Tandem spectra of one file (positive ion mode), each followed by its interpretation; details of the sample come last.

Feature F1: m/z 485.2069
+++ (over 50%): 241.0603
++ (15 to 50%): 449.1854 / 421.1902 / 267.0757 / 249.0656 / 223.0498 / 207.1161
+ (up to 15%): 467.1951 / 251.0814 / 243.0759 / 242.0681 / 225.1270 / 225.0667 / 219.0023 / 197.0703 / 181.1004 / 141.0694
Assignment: No confident match or formula. Eluted at 5.1 min.

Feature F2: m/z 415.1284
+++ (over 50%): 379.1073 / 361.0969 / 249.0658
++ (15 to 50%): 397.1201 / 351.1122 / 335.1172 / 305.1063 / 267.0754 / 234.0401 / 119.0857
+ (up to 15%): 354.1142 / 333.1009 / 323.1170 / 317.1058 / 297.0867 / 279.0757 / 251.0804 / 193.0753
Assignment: Ion formula C24H19N2O5+; adduct and structure open. Another ion of the same compound would help confirm this. Eluted at 5.3 min.
Fragment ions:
  379.1073 C24H15N2O3+ loss of 2 H2O
  361.0969 C24H13N2O2+ loss of 3 H2O
  351.1122 C23H15N2O2+ loss of CH2O2 + H2O
  297.0867 C16H13N2O4+
  279.0757 C16H11N2O3+
  249.0658 C15H9N2O2+
  234.0401 C11H8NO5+
  193.0753 C13H9N2+
  119.0857 C9H11+

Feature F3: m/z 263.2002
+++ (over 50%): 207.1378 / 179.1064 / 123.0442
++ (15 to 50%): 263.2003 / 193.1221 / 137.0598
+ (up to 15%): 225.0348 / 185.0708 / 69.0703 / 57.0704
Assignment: Ion formula C17H27O2+; adduct and structure open. Eluted at 5.0 min.
Fragment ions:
  263.2003 precursor
  207.1378 C13H19O2+ loss of C4H8
  193.1221 C12H17O2+ loss of C5H10
  179.1064 C11H15O2+ loss of C6H12
  137.0598 C8H9O2+
  123.0442 C7H7O2+
  69.0703 C5H9+
  57.0704 C4H9+

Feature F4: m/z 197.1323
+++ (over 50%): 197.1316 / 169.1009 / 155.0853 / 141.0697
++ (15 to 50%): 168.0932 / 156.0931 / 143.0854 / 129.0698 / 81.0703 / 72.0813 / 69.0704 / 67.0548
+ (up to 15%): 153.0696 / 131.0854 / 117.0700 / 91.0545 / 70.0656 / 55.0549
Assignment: Ion formula C15H17+; adduct and structure open. Eluted at 5.2 min.
Fragment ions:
  197.1316 precursor
  169.1009 C13H13+ loss of C2H4
  168.0932 C13H12+•
  156.0931 C12H12+•
  155.0853 C12H11+ loss of C3H6
  153.0696 C12H9+ loss of C3H8
  143.0854 C11H11+ loss of C4H6
  141.0697 C11H9+ loss of C4H8
  131.0854 C10H11+ loss of C5H6
  129.0698 C10H9+ loss of C5H8
  117.0700 C9H9+ loss of C6H8
  91.0545 C7H7+
  81.0703 C6H9+
  69.0704 C5H9+
  67.0548 C5H7+
  55.0549 C4H7+

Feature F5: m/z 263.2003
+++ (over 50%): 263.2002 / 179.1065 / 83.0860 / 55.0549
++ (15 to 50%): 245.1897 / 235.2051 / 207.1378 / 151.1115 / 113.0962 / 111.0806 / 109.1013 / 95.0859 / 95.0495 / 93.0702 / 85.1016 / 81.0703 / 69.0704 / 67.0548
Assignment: Ion formula C17H27O2+; adduct and structure open. Eluted at 5.4 min.
Fragment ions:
  263.2002 precursor
  245.1897 C17H25O+ loss of H2O
  235.2051 C16H27O+ loss of CO
  207.1378 C13H19O2+ loss of C4H8
  179.1065 C11H15O2+ loss of C6H12
  151.1115 C10H15O+
  113.0962 C7H13O+
  111.0806 C7H11O+
  109.1013 C8H13+
  95.0859 C7H11+
  95.0495 C6H7O+
  93.0702 C7H9+
  85.1016 C6H13+
  83.0860 C6H11+
  81.0703 C6H9+
  69.0704 C5H9+
  67.0548 C5H7+
  55.0549 C4H7+

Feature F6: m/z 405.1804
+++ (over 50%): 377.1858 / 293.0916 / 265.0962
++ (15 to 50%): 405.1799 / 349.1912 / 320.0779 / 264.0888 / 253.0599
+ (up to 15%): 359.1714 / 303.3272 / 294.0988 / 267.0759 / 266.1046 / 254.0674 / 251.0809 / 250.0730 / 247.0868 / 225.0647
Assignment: Ion formula C24H25N2O4+; adduct and structure open. Eluted at 5.2 min.
Fragment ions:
  405.1799 precursor
  377.1858 C23H25N2O3+ loss of CO
  349.1912 C22H25N2O2+ loss of C2O2
  293.0916 C17H13N2O3+
  267.0759 C15H11N2O3+
  264.0888 C16H12N2O2+•
  251.0809 C15H11N2O2+
  247.0868 C16H11N2O+

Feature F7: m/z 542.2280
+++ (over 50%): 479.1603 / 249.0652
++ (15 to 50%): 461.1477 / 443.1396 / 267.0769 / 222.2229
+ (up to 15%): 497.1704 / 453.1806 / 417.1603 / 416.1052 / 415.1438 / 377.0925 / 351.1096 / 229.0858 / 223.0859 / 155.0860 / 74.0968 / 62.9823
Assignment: Ion formula C31H32N3O6+; adduct and structure open. Another ion of the same compound would help confirm this. Eluted at 5.3 min.
Fragment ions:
  497.1704 C29H25N2O6+ loss of C2H7N
  479.1603 C29H23N2O5+ loss of C2H9NO
  453.1806 C28H25N2O4+ loss of C3H7NO2
  443.1396 C29H19N2O3+ loss of C2H13NO3
  417.1603 C28H21N2O2+
  416.1052 C28H16O4+•
  415.1438 C28H19N2O2+
  267.0769 C15H11N2O3+
  249.0652 C15H9N2O2+
  229.0858 C14H13O3+
  223.0859 C14H11N2O+
  155.0860 C12H11+
  74.0968 C4H12N+

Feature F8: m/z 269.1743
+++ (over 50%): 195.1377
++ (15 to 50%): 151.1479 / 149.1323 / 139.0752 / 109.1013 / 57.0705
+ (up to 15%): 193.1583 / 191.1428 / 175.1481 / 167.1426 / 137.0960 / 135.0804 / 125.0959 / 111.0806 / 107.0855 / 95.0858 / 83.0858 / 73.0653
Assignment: Ion C15H25O4+, likely [M+H]+ of C15H24O4; structure open. Eluted at 4.9 min.
Fragment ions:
  195.1377 C12H19O2+ loss of C3H6O2
  193.1583 C13H21O+ loss of C2H4O3
  191.1428 C13H19O+ loss of C2H6O3
  175.1481 C13H19+ loss of C2H6O4
  167.1426 C11H19O+
  151.1479 C11H19+
  149.1323 C11H17+
  139.0752 C8H11O2+
  137.0960 C9H13O+
  135.0804 C9H11O+
  125.0959 C8H13O+
  111.0806 C7H11O+
  109.1013 C8H13+
  107.0855 C8H11+
  95.0858 C7H11+
  83.0858 C6H11+
  73.0653 C4H9O+
  57.0705 C4H9+

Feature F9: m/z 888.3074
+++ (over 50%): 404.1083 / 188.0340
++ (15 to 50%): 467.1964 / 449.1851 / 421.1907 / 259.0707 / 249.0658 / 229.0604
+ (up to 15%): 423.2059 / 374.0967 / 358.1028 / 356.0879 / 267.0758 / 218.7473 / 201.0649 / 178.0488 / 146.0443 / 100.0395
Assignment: No confident match or formula. Eluted at 5.4 min.

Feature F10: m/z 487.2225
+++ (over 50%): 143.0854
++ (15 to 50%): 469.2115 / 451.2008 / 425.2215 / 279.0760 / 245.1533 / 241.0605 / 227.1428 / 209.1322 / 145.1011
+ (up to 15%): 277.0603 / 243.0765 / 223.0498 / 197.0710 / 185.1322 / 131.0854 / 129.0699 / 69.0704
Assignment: Ion formula probably C29H31N2O5+. Eluted at 5.3 min.
Fragment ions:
  469.2115 C29H29N2O4+ loss of H2O
  451.2008 C29H27N2O3+ loss of 2 H2O
  279.0760 C16H11N2O3+
  277.0603 C16H9N2O3+
  245.1533 C16H21O2+
  243.0765 C13H11N2O3+
  241.0605 C13H9N2O3+
  227.1428 C16H19O+
  223.0498 C13H7N2O2+
  209.1322 C16H17+
  197.0710 C12H9N2O+
  185.1322 C14H17+
  145.1011 C11H13+
  143.0854 C11H11+
  131.0854 C10H11+
  129.0699 C10H9+
  69.0704 C5H9+

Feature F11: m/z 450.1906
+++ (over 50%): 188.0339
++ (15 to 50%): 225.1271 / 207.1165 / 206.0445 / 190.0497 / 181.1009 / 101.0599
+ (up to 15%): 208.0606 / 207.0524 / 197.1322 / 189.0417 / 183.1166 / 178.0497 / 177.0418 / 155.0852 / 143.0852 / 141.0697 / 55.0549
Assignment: Ion formula C26H28NO6+; adduct and structure open. Eluted at 5.3 min.
Fragment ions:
  225.1271 C16H17O+
  208.0606 C10H10NO4+
  207.1165 C16H15+
  206.0445 C10H8NO4+
  197.1322 C15H17+
  190.0497 C10H8NO3+
  188.0339 C10H6NO3+
  183.1166 C14H15+
  181.1009 C14H13+
  178.0497 C9H8NO3+
  155.0852 C12H11+
  143.0852 C11H11+
  141.0697 C11H9+
  101.0599 C5H9O2+
  55.0549 C4H7+

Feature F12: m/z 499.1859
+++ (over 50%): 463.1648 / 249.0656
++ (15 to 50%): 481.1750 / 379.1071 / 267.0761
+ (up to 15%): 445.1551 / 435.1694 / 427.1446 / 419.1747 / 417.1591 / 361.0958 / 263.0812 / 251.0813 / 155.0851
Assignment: Ion formula probably C29H27N2O6+. Eluted at 5.0 min.
Fragment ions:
  481.1750 C29H25N2O5+ loss of H2O
  463.1648 C29H23N2O4+ loss of 2 H2O
  445.1551 C29H21N2O3+ loss of 3 H2O
  427.1446 C29H19N2O2+ loss of H8O4
  419.1747 C28H23N2O2+ loss of CH4O4
  417.1591 C28H21N2O2+ loss of CH6O4
  379.1071 C24H15N2O3+
  267.0761 C15H11N2O3+
  263.0812 C16H11N2O2+
  251.0813 C15H11N2O2+
  249.0656 C15H9N2O2+
  155.0851 C12H11+

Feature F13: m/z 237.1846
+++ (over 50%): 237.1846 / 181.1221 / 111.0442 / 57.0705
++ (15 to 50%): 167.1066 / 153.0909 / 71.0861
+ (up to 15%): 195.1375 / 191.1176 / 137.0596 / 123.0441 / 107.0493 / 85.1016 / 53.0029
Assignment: Ion C15H25O2+, likely [M+H]+ of C15H24O2; structure open. Eluted at 5.3 min.
Fragment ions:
  237.1846 precursor
  195.1375 C12H19O2+ loss of C3H6
  181.1221 C11H17O2+ loss of C4H8
  167.1066 C10H15O2+ loss of C5H10
  153.0909 C9H13O2+ loss of C6H12
  137.0596 C8H9O2+
  123.0441 C7H7O2+
  111.0442 C6H7O2+
  107.0493 C7H7O+
  85.1016 C6H13+
  71.0861 C5H11+
  57.0705 C4H9+
  53.0029 C3HO+

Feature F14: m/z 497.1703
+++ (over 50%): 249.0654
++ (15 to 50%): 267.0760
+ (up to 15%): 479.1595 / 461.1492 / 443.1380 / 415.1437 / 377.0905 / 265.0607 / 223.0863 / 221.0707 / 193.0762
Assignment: Ion formula probably C29H25N2O6+. Eluted at 5.3 min.
Fragment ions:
  479.1595 C29H23N2O5+ loss of H2O
  461.1492 C29H21N2O4+ loss of 2 H2O
  415.1437 C28H19N2O2+ loss of CH6O4
  267.0760 C15H11N2O3+
  265.0607 C15H9N2O3+
  249.0654 C15H9N2O2+
  223.0863 C14H11N2O+
  221.0707 C14H9N2O+
  193.0762 C13H9N2+

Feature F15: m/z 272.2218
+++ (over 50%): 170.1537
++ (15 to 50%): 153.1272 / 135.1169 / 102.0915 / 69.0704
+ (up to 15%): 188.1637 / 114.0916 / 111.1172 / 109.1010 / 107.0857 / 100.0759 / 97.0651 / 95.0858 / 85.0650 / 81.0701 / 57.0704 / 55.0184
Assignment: Ion formula C15H30NO3+; adduct and structure open. Eluted at 5.0 min.
Fragment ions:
  188.1637 C10H22NO2+ loss of C5H8O
  170.1537 C10H20NO+
  153.1272 C10H17O+
  135.1169 C10H15+
  111.1172 C8H15+
  109.1010 C8H13+
  107.0857 C8H11+
  97.0651 C6H9O+
  95.0858 C7H11+
  85.0650 C5H9O+
  81.0701 C6H9+
  69.0704 C5H9+
  57.0704 C4H9+
  55.0184 C3H3O+

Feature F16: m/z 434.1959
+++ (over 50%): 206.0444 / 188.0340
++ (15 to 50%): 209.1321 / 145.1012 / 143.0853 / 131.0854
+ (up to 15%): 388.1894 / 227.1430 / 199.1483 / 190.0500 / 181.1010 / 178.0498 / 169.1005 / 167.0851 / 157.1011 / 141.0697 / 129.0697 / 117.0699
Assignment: Ion formula C26H28NO5+; adduct and structure open. Eluted at 5.3 min.
Fragment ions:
  227.1430 C16H19O+
  209.1321 C16H17+
  206.0444 C10H8NO4+
  199.1483 C15H19+
  190.0500 C10H8NO3+
  188.0340 C10H6NO3+
  181.1010 C14H13+
  178.0498 C9H8NO3+
  169.1005 C13H13+
  167.0851 C13H11+
  157.1011 C12H13+
  145.1012 C11H13+
  143.0853 C11H11+
  141.0697 C11H9+
  131.0854 C10H11+
  129.0697 C10H9+
  117.0699 C9H9+

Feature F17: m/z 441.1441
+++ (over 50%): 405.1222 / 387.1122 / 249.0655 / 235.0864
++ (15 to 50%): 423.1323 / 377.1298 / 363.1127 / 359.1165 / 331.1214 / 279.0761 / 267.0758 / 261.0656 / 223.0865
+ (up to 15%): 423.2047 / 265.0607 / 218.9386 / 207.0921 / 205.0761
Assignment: Ion C26H21N2O5+, likely [M+H]+ of C26H20N2O5; structure open. Eluted at 5.4 min.
Fragment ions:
  387.1122 C26H15N2O2+ loss of 3 H2O
  377.1298 C25H17N2O2+ loss of CH2O2 + H2O
  363.1127 C24H15N2O2+ loss of C2H6O3
  359.1165 C22H17NO4+•
  331.1214 C21H17NO3+•
  279.0761 C16H11N2O3+
  267.0758 C15H11N2O3+
  265.0607 C15H9N2O3+
  261.0656 C16H9N2O2+
  249.0655 C15H9N2O2+
  235.0864 C15H11N2O+
  223.0865 C14H11N2O+
  207.0921 C14H11N2+
  205.0761 C14H9N2+

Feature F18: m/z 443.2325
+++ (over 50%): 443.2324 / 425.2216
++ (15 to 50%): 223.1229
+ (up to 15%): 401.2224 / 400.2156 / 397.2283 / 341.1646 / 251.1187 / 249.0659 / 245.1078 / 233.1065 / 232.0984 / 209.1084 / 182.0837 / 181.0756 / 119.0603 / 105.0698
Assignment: Ion formula C28H31N2O3+; adduct and structure open. Eluted at 5.0 min.
Fragment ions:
  443.2324 precursor
  425.2216 C28H29N2O2+ loss of H2O
  401.2224 C26H29N2O2+ loss of C2H2O
  397.2283 C27H29N2O+ loss of CH2O2
  341.1646 C23H21N2O+
  251.1187 C16H15N2O+
  249.0659 C15H9N2O2+
  245.1078 C17H13N2+
  223.1229 C15H15N2+
  209.1084 C14H13N2+
  181.0756 C12H9N2+
  119.0603 C7H7N2+
  105.0698 C8H9+

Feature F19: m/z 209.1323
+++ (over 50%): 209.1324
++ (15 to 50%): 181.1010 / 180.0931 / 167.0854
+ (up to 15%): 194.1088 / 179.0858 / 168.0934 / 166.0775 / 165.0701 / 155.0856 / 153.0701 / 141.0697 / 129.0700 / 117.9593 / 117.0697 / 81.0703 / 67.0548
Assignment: Ion formula C16H17+; adduct and structure open. Eluted at 5.4 min.
Fragment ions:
  209.1324 precursor
  194.1088 C15H14+•
  181.1010 C14H13+ loss of C2H4
  180.0931 C14H12+•
  179.0858 C14H11+ loss of C2H6
  167.0854 C13H11+ loss of C3H6
  166.0775 C13H10+•
  165.0701 C13H9+ loss of C3H8
  155.0856 C12H11+ loss of C4H6
  153.0701 C12H9+ loss of C4H8
  141.0697 C11H9+ loss of C5H8
  129.0700 C10H9+ loss of C6H8
  117.0697 C9H9+ loss of C7H8
  81.0703 C6H9+
  67.0548 C5H7+

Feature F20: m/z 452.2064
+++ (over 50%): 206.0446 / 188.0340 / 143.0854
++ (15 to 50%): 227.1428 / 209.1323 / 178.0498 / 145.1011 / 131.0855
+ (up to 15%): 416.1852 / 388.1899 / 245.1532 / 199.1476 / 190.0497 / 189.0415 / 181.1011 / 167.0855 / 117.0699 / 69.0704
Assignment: Ion C26H30NO6+, likely [M+H]+ of C26H29NO6; structure open. Eluted at 5.3 min.
Fragment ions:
  416.1852 C26H26NO4+ loss of 2 H2O
  245.1532 C16H21O2+
  227.1428 C16H19O+
  209.1323 C16H17+
  206.0446 C10H8NO4+
  199.1476 C15H19+
  190.0497 C10H8NO3+
  188.0340 C10H6NO3+
  181.1011 C14H13+
  178.0498 C9H8NO3+
  167.0855 C13H11+
  145.1011 C11H13+
  143.0854 C11H11+
  131.0855 C10H11+
  117.0699 C9H9+
  69.0704 C5H9+

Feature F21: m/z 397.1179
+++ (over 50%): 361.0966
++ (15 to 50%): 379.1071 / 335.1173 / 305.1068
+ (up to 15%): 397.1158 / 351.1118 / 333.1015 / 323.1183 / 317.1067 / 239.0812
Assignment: Ion C24H17N2O4+, likely [M+H]+ of C24H16N2O4; structure open. Eluted at 5.3 min.
Fragment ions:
  397.1158 precursor
  379.1071 C24H15N2O3+ loss of H2O
  361.0966 C24H13N2O2+ loss of 2 H2O
  335.1173 C23H15N2O+ loss of CH2O3
  323.1183 C22H15N2O+ loss of C2H2O3
  317.1067 C23H13N2+ loss of CH4O4
  305.1068 C22H13N2+ loss of C2H4O4
  239.0812 C14H11N2O2+

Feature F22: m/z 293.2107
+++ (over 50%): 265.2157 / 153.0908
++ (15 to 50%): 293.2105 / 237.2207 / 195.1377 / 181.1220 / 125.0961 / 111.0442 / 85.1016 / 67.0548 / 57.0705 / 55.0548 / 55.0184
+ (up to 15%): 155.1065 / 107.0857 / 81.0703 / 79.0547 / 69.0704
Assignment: Ion formula C18H29O3+; adduct and structure open. Eluted at 5.1 min.
Fragment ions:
  293.2105 precursor
  265.2157 C17H29O2+ loss of CO
  237.2207 C16H29O+ loss of C2O2
  195.1377 C12H19O2+ loss of C6H10O
  181.1220 C11H17O2+
  155.1065 C9H15O2+
  153.0908 C9H13O2+
  125.0961 C8H13O+
  111.0442 C6H7O2+
  107.0857 C8H11+
  85.1016 C6H13+
  81.0703 C6H9+
  79.0547 C6H7+
  69.0704 C5H9+
  67.0548 C5H7+
  57.0705 C4H9+
  55.0548 C4H7+
  55.0184 C3H3O+

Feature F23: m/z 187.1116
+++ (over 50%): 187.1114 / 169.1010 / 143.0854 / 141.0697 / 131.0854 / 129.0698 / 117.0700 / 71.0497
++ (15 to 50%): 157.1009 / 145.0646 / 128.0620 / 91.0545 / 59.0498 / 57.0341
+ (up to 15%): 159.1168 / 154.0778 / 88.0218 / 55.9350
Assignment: Ion formula C13H15O+; adduct and structure open. Eluted at 5.2 min.
Fragment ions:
  187.1114 precursor
  169.1010 C13H13+ loss of H2O
  159.1168 C12H15+ loss of CO
  157.1009 C12H13+ loss of CH2O
  154.0778 C12H10+•
  145.0646 C10H9O+ loss of C3H6
  143.0854 C11H11+ loss of C2H4O
  141.0697 C11H9+ loss of C2H6O
  131.0854 C10H11+ loss of C3H4O
  129.0698 C10H9+ loss of C3H6O
  128.0620 C10H8+•
  117.0700 C9H9+ loss of C4H6O
  91.0545 C7H7+ loss of C6H8O
  71.0497 C4H7O+
  59.0498 C3H7O+
  57.0341 C3H5O+

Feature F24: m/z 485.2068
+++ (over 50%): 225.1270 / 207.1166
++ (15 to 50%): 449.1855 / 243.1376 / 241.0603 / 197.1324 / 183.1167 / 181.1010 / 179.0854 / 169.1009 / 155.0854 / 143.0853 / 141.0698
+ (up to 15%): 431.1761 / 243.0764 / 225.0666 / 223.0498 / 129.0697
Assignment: Ion formula probably C29H29N2O5+. Eluted at 5.3 min.
Fragment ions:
  449.1855 C29H25N2O3+ loss of 2 H2O
  431.1761 C29H23N2O2+ loss of 3 H2O
  243.1376 C16H19O2+
  243.0764 C13H11N2O3+
  241.0603 C13H9N2O3+
  225.1270 C16H17O+
  225.0666 C13H9N2O2+
  223.0498 C13H7N2O2+
  207.1166 C16H15+
  197.1324 C15H17+
  183.1167 C14H15+
  181.1010 C14H13+
  179.0854 C14H11+
  169.1009 C13H13+
  155.0854 C12H11+
  143.0853 C11H11+
  141.0698 C11H9+
  129.0697 C10H9+

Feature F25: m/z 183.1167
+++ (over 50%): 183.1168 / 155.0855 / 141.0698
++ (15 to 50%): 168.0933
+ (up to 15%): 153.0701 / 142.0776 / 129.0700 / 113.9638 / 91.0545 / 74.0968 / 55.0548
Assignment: Ion formula C14H15+; adduct and structure open. May be an in-source fragment of F24. Eluted at 5.3 min.
Fragment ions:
  183.1168 precursor
  168.0933 C13H12+•
  155.0855 C12H11+ loss of C2H4
  153.0701 C12H9+ loss of C2H6
  142.0776 C11H10+•
  141.0698 C11H9+ loss of C3H6
  129.0700 C10H9+ loss of C4H6
  91.0545 C7H7+ loss of C7H8
  55.0548 C4H7+

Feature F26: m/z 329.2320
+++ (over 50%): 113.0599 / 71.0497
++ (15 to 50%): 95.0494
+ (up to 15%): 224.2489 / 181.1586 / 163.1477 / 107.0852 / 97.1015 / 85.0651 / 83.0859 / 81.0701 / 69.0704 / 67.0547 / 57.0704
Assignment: Ion formula C18H33O5+; adduct and structure open. Eluted at 5.0 min.
Fragment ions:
  181.1586 C12H21O+
  163.1477 C12H19+
  113.0599 C6H9O2+
  107.0852 C8H11+
  97.1015 C7H13+
  95.0494 C6H7O+
  85.0651 C5H9O+
  83.0859 C6H11+
  81.0701 C6H9+
  71.0497 C4H7O+
  69.0704 C5H9+
  67.0547 C5H7+
  57.0704 C4H9+

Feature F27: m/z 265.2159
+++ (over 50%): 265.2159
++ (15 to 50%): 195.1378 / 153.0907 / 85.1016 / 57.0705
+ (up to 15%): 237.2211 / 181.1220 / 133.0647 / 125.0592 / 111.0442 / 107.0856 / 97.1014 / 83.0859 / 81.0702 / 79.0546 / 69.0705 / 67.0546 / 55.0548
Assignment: Ion formula C17H29O2+; adduct and structure open. Eluted at 5.1 min.
Fragment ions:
  265.2159 precursor
  237.2211 C16H29O+ loss of CO
  195.1378 C12H19O2+ loss of C5H10
  181.1220 C11H17O2+ loss of C6H12
  153.0907 C9H13O2+
  133.0647 C9H9O+
  125.0592 C7H9O2+
  111.0442 C6H7O2+
  107.0856 C8H11+
  97.1014 C7H13+
  85.1016 C6H13+
  83.0859 C6H11+
  81.0702 C6H9+
  79.0546 C6H7+
  69.0705 C5H9+
  67.0546 C5H7+
  57.0705 C4H9+
  55.0548 C4H7+

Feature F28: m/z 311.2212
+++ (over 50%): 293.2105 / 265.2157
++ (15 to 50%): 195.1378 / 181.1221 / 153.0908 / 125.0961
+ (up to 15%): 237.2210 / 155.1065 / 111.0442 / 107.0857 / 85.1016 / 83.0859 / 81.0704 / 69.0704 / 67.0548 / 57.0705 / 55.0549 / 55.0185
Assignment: Ion formula C18H31O4+; adduct and structure open. Eluted at 5.1 min.
Fragment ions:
  293.2105 C18H29O3+ loss of H2O
  265.2157 C17H29O2+ loss of CH2O2
  237.2210 C16H29O+ loss of C2H2O3
  195.1378 C12H19O2+
  181.1221 C11H17O2+
  155.1065 C9H15O2+
  153.0908 C9H13O2+
  125.0961 C8H13O+
  111.0442 C6H7O2+
  107.0857 C8H11+
  85.1016 C6H13+
  83.0859 C6H11+
  81.0704 C6H9+
  69.0704 C5H9+
  67.0548 C5H7+
  57.0705 C4H9+
  55.0549 C4H7+
  55.0185 C3H3O+

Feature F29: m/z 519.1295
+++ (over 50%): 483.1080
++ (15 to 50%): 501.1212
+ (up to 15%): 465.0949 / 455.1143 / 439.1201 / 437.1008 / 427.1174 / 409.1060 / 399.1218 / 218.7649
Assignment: Ion C20H21FN8O6P+; neutral C20H20FN8O6P, RDBE 15; structure open. Eluted at 5.2 min.
Fragment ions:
  501.1212 C20H19FN8O5P+ loss of H2O
  483.1080 C20H17FN8O4P+ loss of 2 H2O
  455.1143 C19H17FN8O3P+ loss of CH2O2 + H2O

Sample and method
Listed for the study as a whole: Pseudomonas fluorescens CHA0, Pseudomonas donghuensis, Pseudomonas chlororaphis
Acquired on: Q Exactive HF
Preparation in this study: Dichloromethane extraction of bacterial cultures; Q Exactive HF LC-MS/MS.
This injection: extract: dichloromethane
Project: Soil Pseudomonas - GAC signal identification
Keywords: pseudomonas, two component system, biocontrol, antifungal
